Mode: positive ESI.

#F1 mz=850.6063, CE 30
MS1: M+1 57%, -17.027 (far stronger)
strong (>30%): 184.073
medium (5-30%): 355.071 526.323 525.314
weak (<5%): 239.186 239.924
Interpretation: No confident match or formula. RT 8.5 min.

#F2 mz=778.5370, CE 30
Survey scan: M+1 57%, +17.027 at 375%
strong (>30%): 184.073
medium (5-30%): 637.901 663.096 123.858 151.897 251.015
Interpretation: PC 36:6, C44H76NO8P, [M+H]+; phosphatidylcholine by its class-specific fragments. Only the total of carbons and double bonds is known. RT 8.5 min.
Annotated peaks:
- 184.073 = C5H15NO4P+

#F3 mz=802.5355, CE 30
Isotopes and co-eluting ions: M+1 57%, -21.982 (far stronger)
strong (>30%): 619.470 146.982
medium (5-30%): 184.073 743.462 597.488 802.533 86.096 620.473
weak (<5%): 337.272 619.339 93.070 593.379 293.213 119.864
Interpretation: Ion C44H78NNaO8P+, likely [M+Na]+ of C44H78NO8P; structure open. RT 8.5 min.
Annotated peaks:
- 802.533 = C44H78NNaO8P+ (precursor)
- 743.462 = C41H69NaO8P+ (loss of C3H9N)
- 597.488 = C39H65O4+
- 146.982 = C2H5NaO4P+
- 86.096 = C5H12N+

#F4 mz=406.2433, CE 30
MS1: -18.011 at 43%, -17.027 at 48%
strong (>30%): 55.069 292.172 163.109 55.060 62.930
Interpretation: Unknown. RT 8.5 min.

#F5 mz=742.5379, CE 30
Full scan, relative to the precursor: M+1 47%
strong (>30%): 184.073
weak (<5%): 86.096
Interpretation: Ion C41H77NO8P+, likely [M+H]+ of C41H76NO8P; structure open. RT 8.5 min.
Annotated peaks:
- 184.073 = C5H15NO4P+

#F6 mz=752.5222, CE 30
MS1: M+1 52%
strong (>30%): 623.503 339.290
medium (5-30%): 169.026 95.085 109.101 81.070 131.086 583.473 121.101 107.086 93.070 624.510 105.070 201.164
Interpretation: Composition C42H75NO8P+; not identified further. RT 8.5 min.
Annotated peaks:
- 624.510 = C37H71NO4P+
- 623.503 = C41H67O4+
- 583.473 = C41H61NO+•
- 201.164 = C15H21+
- 169.026 = C4H10O5P+
- 131.086 = C10H11+
- 121.101 = C9H13+
- 109.101 = C8H13+
- 107.086 = C8H11+
- 105.070 = C8H9+
- 95.085 = C7H11+
- 93.070 = C7H9+
- 81.070 = C6H9+

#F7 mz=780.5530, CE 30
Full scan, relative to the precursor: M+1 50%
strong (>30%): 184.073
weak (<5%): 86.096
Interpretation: Ion C44H79NO8P+, likely [M+H]+ of C44H78NO8P; structure open. RT 8.5 min.
Annotated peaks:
- 184.073 = C5H15NO4P+

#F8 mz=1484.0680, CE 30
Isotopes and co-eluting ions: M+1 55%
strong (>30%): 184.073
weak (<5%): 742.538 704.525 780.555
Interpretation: Ion formula probably C82H153N2O16P2+. RT 8.5 min.
Annotated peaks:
- 184.073 = C5H15NO4P+

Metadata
Organism: Caenorhabditis elegans
Instrument: Thermo Orbitrap ID-X Tribrid
Time: day 1 adult
Material: whole worms (day 1 adults)
Medium: NGM plates with OP50, 51 mM NaCl
Method: positive mode lipidomics, C18
Genotype: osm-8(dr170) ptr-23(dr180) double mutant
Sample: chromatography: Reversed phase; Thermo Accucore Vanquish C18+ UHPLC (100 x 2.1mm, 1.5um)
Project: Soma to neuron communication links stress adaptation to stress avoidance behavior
